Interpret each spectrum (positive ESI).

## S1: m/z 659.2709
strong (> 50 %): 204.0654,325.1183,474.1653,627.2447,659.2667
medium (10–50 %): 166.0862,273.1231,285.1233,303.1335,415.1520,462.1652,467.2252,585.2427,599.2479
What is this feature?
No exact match. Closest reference: Ep-PxB-6, C=CC1=C(C)C(=Cc2[nH]c(C3c4[nH]c(Cc5[nH]c(C=O)c(C)c5CCO)c(C)c4C(=O)C3C(=O)OC)c(CCC(=O)O)c2C)NC1=O ([M+H]+ 643.2762), shifted by +15.9949 (+O). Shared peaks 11, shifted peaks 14. That gives C35H38N4O9 ([M+H]+). Treat the relationship as a lead only. Retention time: 6.5 min.
Peak formulas, by exact mass: 166.0862: C9H12NO2+ | 204.0654: C11H10NO3+ | 273.1231: C15H17N2O3+ | 285.1233: C16H17N2O3+ | 303.1335: C16H19N2O4+ | 325.1183: C18H17N2O4+ | 415.1520: C24H21N3O4+• | 462.1652: C25H24N3O6+ | 474.1653: C26H24N3O6+ | 627.2447: C34H35N4O8+ | 659.2667: C35H39N4O9+ (precursor)

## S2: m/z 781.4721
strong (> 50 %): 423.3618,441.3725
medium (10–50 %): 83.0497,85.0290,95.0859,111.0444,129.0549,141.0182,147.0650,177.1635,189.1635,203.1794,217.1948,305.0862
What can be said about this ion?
C42H69O13+; most likely C42H68O13 as [M+H]+. No structure assigned. Class: Prenol lipids. Retention time: 6.7 min.
Peak formulas, by exact mass: 83.0497: C5H7O+ | 85.0290: C4H5O2+ | 95.0859: C7H11+ | 111.0444: C6H7O2+ | 129.0549: C6H9O3+ | 141.0182: C6H5O4+ | 147.0650: C6H11O4+ | 177.1635: C13H21+ | 189.1635: C14H21+ | 203.1794: C15H23+ | 217.1948: C16H25+ | 305.0862: C12H17O9+ | 423.3618: C30H47O+ | 441.3725: C30H49O2+

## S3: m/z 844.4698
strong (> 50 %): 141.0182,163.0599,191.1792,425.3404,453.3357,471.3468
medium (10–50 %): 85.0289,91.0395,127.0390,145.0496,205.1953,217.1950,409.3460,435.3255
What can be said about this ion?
C42H70NO16+; most likely C42H66O16 as [M+NH4]+. No structure assigned. Retention time: 5.6 min.
Peak formulas, by exact mass: 85.0289: C4H5O2+ | 91.0395: C3H7O3+ | 127.0390: C6H7O3+ | 141.0182: C6H5O4+ | 145.0496: C6H9O4+ | 163.0599: C6H11O5+ | 191.1792: C14H23+ | 205.1953: C15H25+ | 217.1950: C16H25+ | 409.3460: C29H45O+ | 425.3404: C29H45O2+ | 435.3255: C30H43O2+ | 453.3357: C30H45O3+ | 471.3468: C30H47O4+

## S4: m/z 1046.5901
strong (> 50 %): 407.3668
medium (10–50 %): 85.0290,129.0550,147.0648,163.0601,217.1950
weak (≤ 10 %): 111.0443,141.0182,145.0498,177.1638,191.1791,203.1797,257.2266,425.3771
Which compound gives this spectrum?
C52H88NO20+; most likely C52H84O20 as [M+NH4]+. No structure assigned. Retention time: 6.7 min.
Peak formulas, by exact mass: 85.0290: C4H5O2+ | 111.0443: C6H7O2+ | 129.0550: C6H9O3+ | 141.0182: C6H5O4+ | 145.0498: C6H9O4+ | 147.0648: C6H11O4+ | 163.0601: C6H11O5+ | 177.1638: C13H21+ | 191.1791: C14H23+ | 203.1797: C15H23+ | 217.1950: C16H25+ | 257.2266: C19H29+ | 407.3668: C30H47+ | 425.3771: C30H49O+

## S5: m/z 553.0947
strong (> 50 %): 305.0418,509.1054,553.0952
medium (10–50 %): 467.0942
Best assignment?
Ion formula C25H22NaO13+; adduct and structure open. Retention time: 5.5 min.
Peak formulas, by exact mass: 305.0418: C16H10NaO5+ | 467.0942: C22H20NaO10+ | 509.1054: C24H22NaO11+ | 553.0952: C25H22NaO13+ (precursor)

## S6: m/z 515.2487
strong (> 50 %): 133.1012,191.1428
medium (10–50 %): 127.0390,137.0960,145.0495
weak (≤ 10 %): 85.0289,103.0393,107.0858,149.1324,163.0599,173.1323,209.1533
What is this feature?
Level 3: related to the [M+H]+ ion of a known compound, CC1=C(C=CC(C)OC2OC(CO)C(O)C(O)C2OC2OCC(O)(CO)C2O)C(C)(C)CC(=O)C1, with +C (+12.0000 Da). (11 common, 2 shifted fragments) That gives C25H38O11 ([M+H]+). The formula is firmer than the structure. Retention time: 5.2 min.
Peak formulas, by exact mass: 85.0289: C4H5O2+ | 107.0858: C8H11+ | 133.1012: C10H13+ | 137.0960: C9H13O+ | 145.0495: C6H9O4+ | 149.1324: C11H17+ | 173.1323: C13H17+ | 191.1428: C13H19O+ | 209.1533: C13H21O2+

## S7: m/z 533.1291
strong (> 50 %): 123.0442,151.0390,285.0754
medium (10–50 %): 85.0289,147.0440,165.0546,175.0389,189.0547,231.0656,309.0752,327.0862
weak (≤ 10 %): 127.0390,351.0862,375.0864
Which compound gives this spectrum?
Neutral formula C25H24O13 ([M+H]+); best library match Maackiain-3-O-glucosyl-6''-O-malonate, SMILES O=C(O)CC(=O)OCC1OC(Oc2ccc3c(c2)OCC2c4cc5c(cc4OC32)OCO5)C(O)C(O)C1O. A positional isomer or stereoisomer could give the same spectrum. (Isoflavonoids). Retention time: 5.8 min.
Peak formulas, by exact mass: 85.0289: C4H5O2+ | 123.0442: C7H7O2+ | 127.0390: C6H7O3+ | 147.0440: C9H7O2+ | 151.0390: C8H7O3+ | 165.0546: C9H9O3+ | 175.0389: C10H7O3+ | 189.0547: C11H9O3+ | 285.0754: C16H13O5+ | 309.0752: C18H13O5+ | 327.0862: C18H15O6+ | 351.0862: C20H15O6+

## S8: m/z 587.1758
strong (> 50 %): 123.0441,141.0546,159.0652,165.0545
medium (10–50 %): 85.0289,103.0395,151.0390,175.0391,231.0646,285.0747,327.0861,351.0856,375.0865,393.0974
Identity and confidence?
Ion formula C29H31O13+; adduct and structure open. Class: Isoflavonoids. Retention time: 6.7 min.
Peak formulas, by exact mass: 85.0289: C4H5O2+ | 103.0395: C4H7O3+ | 123.0441: C7H7O2+ | 141.0546: C7H9O3+ | 151.0390: C8H7O3+ | 159.0652: C7H11O4+ | 165.0545: C9H9O3+ | 175.0391: C10H7O3+ | 231.0646: C13H11O4+ | 327.0861: C18H15O6+ | 351.0856: C20H15O6+ | 375.0865: C22H15O6+ | 393.0974: C22H17O7+

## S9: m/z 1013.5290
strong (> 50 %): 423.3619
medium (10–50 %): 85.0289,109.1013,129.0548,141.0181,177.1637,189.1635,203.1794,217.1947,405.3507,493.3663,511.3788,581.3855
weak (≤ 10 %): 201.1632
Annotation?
Ion formula C51H81O20+; adduct and structure open. Retention time: 6.7 min.
Peak formulas, by exact mass: 85.0289: C4H5O2+ | 109.1013: C8H13+ | 129.0548: C6H9O3+ | 141.0181: C6H5O4+ | 177.1637: C13H21+ | 189.1635: C14H21+ | 201.1632: C15H21+ | 203.1794: C15H23+ | 217.1947: C16H25+ | 405.3507: C30H45+ | 423.3619: C30H47O+ | 493.3663: C33H49O3+ | 511.3788: C33H51O4+ | 581.3855: C36H53O6+
Chance of each structure for C51H80O20 [M+H]+: CC1OC(OC2C(OC3C(OC4CCC5(C)C(CCC6(C)C5CC=C5C7CC(C)(C)CC(OC=CC(=O)O)C7(C)CCC56C)C4(C)CO)OC(C(=O)O)C(O)C3O)OC(CO)C(O)C2O)C(O)C(O)C1O, p=0.20 | other, p=0.80

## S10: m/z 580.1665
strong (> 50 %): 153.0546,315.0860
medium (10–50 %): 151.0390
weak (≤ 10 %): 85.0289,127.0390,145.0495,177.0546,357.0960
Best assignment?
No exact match. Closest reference: Maackiain-3-O-glucosyl-6''-O-malonate, O=C(O)CC(=O)OCC1OC(Oc2ccc3c(c2)OCC2c4cc5c(cc4OC32)OCO5)C(O)C(O)C1O ([M+NH4]+ 550.1555), shifted by +30.0106 (+CH2O). (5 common, 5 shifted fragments) So [M+NH4]+ of C26H26O14. The formula is firmer than the structure. Retention time: 5.8 min.
Peak formulas, by exact mass: 85.0289: C4H5O2+ | 127.0390: C6H7O3+ | 145.0495: C6H9O4+ | 151.0390: C8H7O3+ | 153.0546: C8H9O3+ | 177.0546: C10H9O3+ | 315.0860: C17H15O6+ | 357.0960: C19H17O7+

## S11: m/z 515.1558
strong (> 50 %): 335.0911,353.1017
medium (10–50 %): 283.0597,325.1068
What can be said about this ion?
Ion formula C26H27O11+; adduct and structure open. Retention time: 6.1 min.
Peak formulas, by exact mass: 283.0597: C16H11O5+ | 325.1068: C19H17O5+ | 335.0911: C20H15O5+ | 353.1017: C20H17O6+

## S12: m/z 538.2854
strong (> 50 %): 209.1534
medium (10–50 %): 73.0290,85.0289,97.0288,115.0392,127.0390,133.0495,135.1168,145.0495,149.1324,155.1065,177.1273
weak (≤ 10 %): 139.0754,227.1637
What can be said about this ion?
C24H44NO12+; most likely C24H40O12 as [M+NH4]+. No structure assigned. Retention time: 5.4 min.
Peak formulas, by exact mass: 73.0290: C3H5O2+ | 85.0289: C4H5O2+ | 97.0288: C5H5O2+ | 115.0392: C5H7O3+ | 127.0390: C6H7O3+ | 133.0495: C5H9O4+ | 135.1168: C10H15+ | 139.0754: C8H11O2+ | 145.0495: C6H9O4+ | 149.1324: C11H17+ | 155.1065: C9H15O2+ | 177.1273: C12H17O+ | 209.1534: C13H21O2+ | 227.1637: C13H23O3+

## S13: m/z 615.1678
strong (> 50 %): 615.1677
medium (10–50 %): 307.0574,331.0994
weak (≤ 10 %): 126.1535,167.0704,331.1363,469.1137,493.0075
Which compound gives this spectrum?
C28H32NaO14+; most likely C28H32O14 as [M+Na]+. No structure assigned. Retention time: 5.4 min.
Peak formulas, by exact mass: 307.0574: C16H12NaO5+ | 331.0994: C12H20NaO9+ | 331.1363: C13H24NaO8+ | 469.1137: C24H21O10+ | 615.1677: C28H32NaO14+ (precursor)
Chance of each structure for C28H32O14 [M+Na]+: Biochanin A 7-O-rutinoside, COc1ccc(-c2coc3cc(OC4OC(COC5OC(C)C(O)C(O)C5O)C(O)C(O)C4O)cc(O)c3c2=O)cc1, p=0.08 | Fortunellin, COc1ccc(-c2cc(=O)c3c(O)cc(OC4OC(CO)C(O)C(O)C4OC4OC(C)C(O)C(O)C4O)cc3o2)cc1, p=0.05 | other, p=0.87

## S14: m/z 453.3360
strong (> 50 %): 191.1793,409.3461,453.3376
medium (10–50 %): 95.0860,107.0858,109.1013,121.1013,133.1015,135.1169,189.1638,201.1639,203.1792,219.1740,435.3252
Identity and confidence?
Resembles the [M+H-H2O]+ spectrum of Oleanolic acid (CC1(C)CCC2(C(=O)O)CCC3(C)C(=CCC4C5(C)CCC(O)C(C)(C)C5CCC43C)C2C1, m/z 439.3571); the precursor differs by +O -H2. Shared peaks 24, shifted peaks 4. That gives C30H45O3+. The formula is firmer than the structure. Retention time: 5.5 min.
Peak formulas, by exact mass: 95.0860: C7H11+ | 107.0858: C8H11+ | 109.1013: C8H13+ | 121.1013: C9H13+ | 133.1015: C10H13+ | 135.1169: C10H15+ | 189.1638: C14H21+ | 191.1793: C14H23+ | 201.1639: C15H21+ | 203.1792: C15H23+ | 219.1740: C15H23O+ | 453.3376: C30H45O3+ (precursor)

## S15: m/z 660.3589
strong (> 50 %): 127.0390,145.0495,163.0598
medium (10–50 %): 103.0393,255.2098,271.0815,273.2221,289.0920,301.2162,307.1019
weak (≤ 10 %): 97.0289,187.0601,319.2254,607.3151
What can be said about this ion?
C32H54NO13+; most likely C32H50O13 as [M+NH4]+. No structure assigned. Class: Prenol lipids. Retention time: 5.5 min.
Peak formulas, by exact mass: 97.0289: C5H5O2+ | 103.0393: C4H7O3+ | 127.0390: C6H7O3+ | 145.0495: C6H9O4+ | 163.0598: C6H11O5+ | 187.0601: C8H11O5+ | 255.2098: C19H27+ | 271.0815: C12H15O7+ | 273.2221: C19H29O+ | 289.0920: C12H17O8+ | 301.2162: C20H29O2+ | 307.1019: C12H19O9+
Chance of each structure for C32H50O13 [M+NH4]+: Steviolbioside, C=C1CC23CCC4C(C)(C(=O)O)CCCC4(C)C2CCC1(OC1OC(CO)C(O)C(O)C1OC1OC(CO)C(O)C(O)C1O)C3, p=0.30 | other, p=0.70

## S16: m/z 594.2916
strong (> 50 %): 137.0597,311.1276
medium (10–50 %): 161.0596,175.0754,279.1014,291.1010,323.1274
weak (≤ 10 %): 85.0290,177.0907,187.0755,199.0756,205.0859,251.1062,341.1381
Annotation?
C30H44NO11+; most likely C30H40O11 as [M+NH4]+. No structure assigned. Class: 2-arylbenzofuran flavonoids. Retention time: 6.6 min.
Peak formulas, by exact mass: 85.0290: C4H5O2+ | 137.0597: C8H9O2+ | 161.0596: C10H9O2+ | 175.0754: C11H11O2+ | 177.0907: C11H13O2+ | 187.0755: C12H11O2+ | 199.0756: C13H11O2+ | 205.0859: C12H13O3+ | 251.1062: C17H15O2+ | 279.1014: C18H15O3+ | 291.1010: C19H15O3+ | 311.1276: C19H19O4+ | 323.1274: C20H19O4+ | 341.1381: C20H21O5+
Chance of each structure for C30H40O11 [M+NH4]+: CCCCOCC=Cc1cc(OC)c2c(c1)C(CO)C(c1ccc(OC3OC(CO)C(O)C(O)C3O)c(OC)c1)O2 (in silico), p=0.12 | other, p=0.88

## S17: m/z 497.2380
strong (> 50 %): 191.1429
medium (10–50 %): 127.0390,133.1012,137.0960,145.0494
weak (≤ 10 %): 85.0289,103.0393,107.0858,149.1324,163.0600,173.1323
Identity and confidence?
Ion formula C25H37O10+; adduct and structure open. Class: Fatty Acyls. Retention time: 5.2 min.
Peak formulas, by exact mass: 85.0289: C4H5O2+ | 103.0393: C4H7O3+ | 107.0858: C8H11+ | 127.0390: C6H7O3+ | 133.1012: C10H13+ | 137.0960: C9H13O+ | 145.0494: C6H9O4+ | 149.1324: C11H17+ | 163.0600: C6H11O5+ | 173.1323: C13H17+ | 191.1429: C13H19O+

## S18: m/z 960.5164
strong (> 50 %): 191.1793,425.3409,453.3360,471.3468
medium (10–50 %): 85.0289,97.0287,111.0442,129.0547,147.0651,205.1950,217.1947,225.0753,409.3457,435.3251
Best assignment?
C47H78NO19+; most likely C47H74O19 as [M+NH4]+. No structure assigned. Retention time: 5.8 min.
Peak formulas, by exact mass: 85.0289: C4H5O2+ | 97.0287: C5H5O2+ | 111.0442: C6H7O2+ | 129.0547: C6H9O3+ | 147.0651: C6H11O4+ | 191.1793: C14H23+ | 205.1950: C15H25+ | 217.1947: C16H25+ | 225.0753: C11H13O5+ | 409.3457: C29H45O+ | 425.3409: C29H45O2+ | 435.3251: C30H43O2+ | 453.3360: C30H45O3+ | 471.3468: C30H47O4+

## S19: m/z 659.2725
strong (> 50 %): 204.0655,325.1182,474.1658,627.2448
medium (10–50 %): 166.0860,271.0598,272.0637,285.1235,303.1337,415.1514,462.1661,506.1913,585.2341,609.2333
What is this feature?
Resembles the [M+H]+ spectrum of Ep-PxB-6 (C=CC1=C(C)C(=Cc2[nH]c(C3c4[nH]c(Cc5[nH]c(C=O)c(C)c5CCO)c(C)c4C(=O)C3C(=O)OC)c(CCC(=O)O)c2C)NC1=O, m/z 643.2762); the precursor differs by +O. 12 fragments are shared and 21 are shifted. Formula C35H38N4O9, [M+H]+. Suggests an extra oxygen (hydroxylated or oxidized form). The scaffold is a hypothesis. Retention time: 5.2 min.
Peak formulas, by exact mass: 166.0860: C9H12NO2+ | 204.0655: C11H10NO3+ | 285.1235: C16H17N2O3+ | 303.1337: C16H19N2O4+ | 325.1182: C18H17N2O4+ | 415.1514: C24H21N3O4+• | 462.1661: C25H24N3O6+ | 474.1658: C26H24N3O6+ | 506.1913: C27H28N3O7+ | 585.2341: C32H33N4O7+ | 609.2333: C34H33N4O7+ | 627.2448: C34H35N4O8+

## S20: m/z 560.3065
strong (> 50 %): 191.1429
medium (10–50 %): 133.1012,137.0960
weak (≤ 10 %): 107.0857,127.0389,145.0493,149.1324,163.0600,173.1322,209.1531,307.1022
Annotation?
C27H46NO11+; most likely C27H42O11 as [M+NH4]+. No structure assigned. Retention time: 5.2 min.
Peak formulas, by exact mass: 127.0389: C6H7O3+ | 133.1012: C10H13+ | 137.0960: C9H13O+ | 145.0493: C6H9O4+ | 163.0600: C6H11O5+ | 191.1429: C13H19O+ | 209.1531: C13H21O2+

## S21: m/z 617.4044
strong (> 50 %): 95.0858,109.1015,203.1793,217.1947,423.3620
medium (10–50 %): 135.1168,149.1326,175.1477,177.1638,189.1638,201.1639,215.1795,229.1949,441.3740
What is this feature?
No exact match. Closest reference: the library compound, CC(=O)OCC1(C)C(OC(C)=O)CCC2(C)CC3CCC4C(=CC(=O)C5C(C)(C)C(OC(C)=O)CCC45C)CC3(C)CC21 ([M+H]+ 599.3942), shifted by +18.0106 (+H2O). 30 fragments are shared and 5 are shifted. Ion formula C36H57O8+. Reads as water added: a hydrated form, or a less dehydrated ion of the same compound. The scaffold is a hypothesis. Retention time: 6.7 min.
Peak formulas, by exact mass: 95.0858: C7H11+ | 109.1015: C8H13+ | 135.1168: C10H15+ | 149.1326: C11H17+ | 175.1477: C13H19+ | 177.1638: C13H21+ | 189.1638: C14H21+ | 201.1639: C15H21+ | 203.1793: C15H23+ | 215.1795: C16H23+ | 217.1947: C16H25+ | 229.1949: C17H25+ | 423.3620: C30H47O+ | 441.3740: C30H49O2+

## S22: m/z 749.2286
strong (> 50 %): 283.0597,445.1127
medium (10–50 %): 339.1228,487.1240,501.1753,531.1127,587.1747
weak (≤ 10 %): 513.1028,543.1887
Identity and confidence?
Ion formula probably C35H41O18+. Retention time: 5.2 min.
Peak formulas, by exact mass: 283.0597: C16H11O5+ | 339.1228: C20H19O5+ | 445.1127: C22H21O10+ | 487.1240: C24H23O11+ | 501.1753: C26H29O10+ | 513.1028: C25H21O12+ | 531.1127: C25H23O13+ | 587.1747: C29H31O13+

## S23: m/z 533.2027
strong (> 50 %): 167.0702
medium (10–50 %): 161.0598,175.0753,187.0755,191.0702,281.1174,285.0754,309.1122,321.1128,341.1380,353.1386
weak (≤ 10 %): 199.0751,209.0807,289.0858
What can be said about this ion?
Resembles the [M+H-H2O]+ spectrum of Dehydrodiconiferyl alcohol 4-O-beta-D-glucopyranoside (COc1cc(C2Oc3c(OC)cc(C=CCO)cc3C2CO)ccc1OC1OC(CO)C(O)C(O)C1O, m/z 503.1912); the precursor differs by +CH2O. (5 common, 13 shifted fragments) Ion formula C27H33O11+. Treat the relationship as a lead only. Retention time: 6.6 min.
Peak formulas, by exact mass: 161.0598: C10H9O2+ | 167.0702: C9H11O3+ | 175.0753: C11H11O2+ | 187.0755: C12H11O2+ | 191.0702: C11H11O3+ | 199.0751: C13H11O2+ | 281.1174: C18H17O3+ | 289.0858: C19H13O3+ | 309.1122: C19H17O4+ | 321.1128: C20H17O4+ | 341.1380: C20H21O5+ | 353.1386: C21H21O5+

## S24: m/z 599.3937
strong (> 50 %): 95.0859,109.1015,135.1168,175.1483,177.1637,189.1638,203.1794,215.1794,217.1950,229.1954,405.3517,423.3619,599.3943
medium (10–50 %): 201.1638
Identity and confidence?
Ion formula C36H55O7+; adduct and structure open. Retention time: 6.7 min.
Peak formulas, by exact mass: 95.0859: C7H11+ | 109.1015: C8H13+ | 135.1168: C10H15+ | 175.1483: C13H19+ | 177.1637: C13H21+ | 189.1638: C14H21+ | 201.1638: C15H21+ | 203.1794: C15H23+ | 215.1794: C16H23+ | 217.1950: C16H25+ | 229.1954: C17H25+ | 405.3517: C30H45+ | 423.3619: C30H47O+ | 599.3943: C36H55O7+ (precursor)

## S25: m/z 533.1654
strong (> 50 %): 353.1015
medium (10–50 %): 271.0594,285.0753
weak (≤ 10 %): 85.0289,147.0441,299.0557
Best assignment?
C26H29O12+; most likely C26H28O12 as [M+H]+. No structure assigned. Retention time: 5.1 min.
Peak formulas, by exact mass: 85.0289: C4H5O2+ | 271.0594: C15H11O5+ | 285.0753: C16H13O5+ | 353.1015: C20H17O6+

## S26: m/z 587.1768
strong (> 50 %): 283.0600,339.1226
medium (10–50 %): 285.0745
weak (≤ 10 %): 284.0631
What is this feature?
C29H31O13+; most likely C29H30O13 as [M+H]+. No structure assigned. Retention time: 6.4 min.
Peak formulas, by exact mass: 283.0600: C16H11O5+ | 339.1226: C20H19O5+

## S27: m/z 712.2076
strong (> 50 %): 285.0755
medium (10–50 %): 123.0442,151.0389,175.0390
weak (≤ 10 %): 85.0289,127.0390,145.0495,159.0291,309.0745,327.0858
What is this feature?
C31H38NO18+; most likely C31H34O18 as [M+NH4]+. No structure assigned. Class: Isoflavonoids. Retention time: 5.6 min.
Peak formulas, by exact mass: 85.0289: C4H5O2+ | 123.0442: C7H7O2+ | 127.0390: C6H7O3+ | 145.0495: C6H9O4+ | 151.0389: C8H7O3+ | 175.0390: C10H7O3+ | 285.0755: C16H13O5+ | 327.0858: C18H15O6+

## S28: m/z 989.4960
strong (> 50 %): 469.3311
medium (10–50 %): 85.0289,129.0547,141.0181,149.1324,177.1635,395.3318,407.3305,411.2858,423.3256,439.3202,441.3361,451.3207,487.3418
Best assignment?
C48H77O21+; most likely C48H76O21 as [M+H]+. No structure assigned. Retention time: 5.3 min.
Peak formulas, by exact mass: 85.0289: C4H5O2+ | 129.0547: C6H9O3+ | 141.0181: C6H5O4+ | 149.1324: C11H17+ | 177.1635: C13H21+ | 395.3318: C28H43O+ | 407.3305: C29H43O+ | 423.3256: C29H43O2+ | 439.3202: C29H43O3+ | 441.3361: C29H45O3+ | 451.3207: C30H43O3+ | 469.3311: C30H45O4+ | 487.3418: C30H47O5+

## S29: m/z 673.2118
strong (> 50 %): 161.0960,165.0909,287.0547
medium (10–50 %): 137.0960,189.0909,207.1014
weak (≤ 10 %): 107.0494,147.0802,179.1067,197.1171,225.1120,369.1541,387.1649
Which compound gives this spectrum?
C33H37O15+; most likely C33H36O15 as [M+H]+. No structure assigned. Retention time: 5.1 min.
Peak formulas, by exact mass: 107.0494: C7H7O+ | 137.0960: C9H13O+ | 147.0802: C10H11O+ | 161.0960: C11H13O+ | 165.0909: C10H13O2+ | 179.1067: C11H15O2+ | 189.0909: C12H13O2+ | 207.1014: C12H15O3+ | 225.1120: C12H17O4+ | 287.0547: C15H11O6+ | 369.1541: C18H25O8+ | 387.1649: C18H27O9+

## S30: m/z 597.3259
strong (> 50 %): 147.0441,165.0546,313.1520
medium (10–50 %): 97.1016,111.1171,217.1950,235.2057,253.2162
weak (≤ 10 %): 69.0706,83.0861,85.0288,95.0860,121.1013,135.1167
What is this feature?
C31H49O11+; most likely C31H48O11 as [M+H]+. No structure assigned. Retention time: 5.8 min.
Peak formulas, by exact mass: 69.0706: C5H9+ | 83.0861: C6H11+ | 85.0288: C4H5O2+ | 95.0860: C7H11+ | 97.1016: C7H13+ | 111.1171: C8H15+ | 121.1013: C9H13+ | 135.1167: C10H15+ | 147.0441: C9H7O2+ | 165.0546: C9H9O3+ | 217.1950: C16H25+ | 235.2057: C16H27O+ | 253.2162: C16H29O2+

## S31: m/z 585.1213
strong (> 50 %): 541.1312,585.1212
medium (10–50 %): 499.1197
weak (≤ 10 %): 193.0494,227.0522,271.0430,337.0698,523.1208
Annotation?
C26H26NaO14+; most likely C26H26O14 as [M+Na]+. No structure assigned. Retention time: 5.8 min.
Peak formulas, by exact mass: 193.0494: C10H9O4+ | 227.0522: C8H12NaO6+ | 271.0430: C9H12NaO8+ | 337.0698: C19H13O6+ | 499.1197: C23H24NaO11+ | 523.1208: C25H24NaO11+ | 541.1312: C25H26NaO12+ | 585.1212: C26H26NaO14+ (precursor)

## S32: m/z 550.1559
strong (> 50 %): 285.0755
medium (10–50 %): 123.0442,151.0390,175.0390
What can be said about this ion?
[M+NH4]+, C25H24O13, O1COc2cc3c(cc21)C1COc2cc(OC4OC(COC(=O)CC(=O)O)C(O)C(O)C4O)ccc2C1O3, Maackiain-3-O-glucosyl-6''-O-malonate [level 2] Isomers are not excluded. (Isoflavonoids). Retention time: 5.8 min.
Peak formulas, by exact mass: 123.0442: C7H7O2+ | 151.0390: C8H7O3+ | 175.0390: C10H7O3+ | 285.0755: C16H13O5+

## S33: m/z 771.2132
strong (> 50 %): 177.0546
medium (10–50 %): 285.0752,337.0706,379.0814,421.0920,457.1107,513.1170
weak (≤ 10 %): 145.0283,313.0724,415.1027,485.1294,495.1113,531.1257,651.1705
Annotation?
Ion formula C37H39O18+; adduct and structure open. Class: Flavonoids. Retention time: 5.7 min.
Peak formulas, by exact mass: 145.0283: C9H5O2+ | 177.0546: C10H9O3+ | 285.0752: C16H13O5+ | 337.0706: C19H13O6+ | 379.0814: C21H15O7+ | 415.1027: C21H19O9+ | 421.0920: C23H17O8+ | 485.1294: C21H25O13+ | 513.1170: C29H21O9+ | 651.1705: C33H31O14+

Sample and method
Organism or sample type: Baptisia tinctoria
Acquired on: Orbitrap Fusion
Material: flower
Setting: botanical garden, adult live plants
Project: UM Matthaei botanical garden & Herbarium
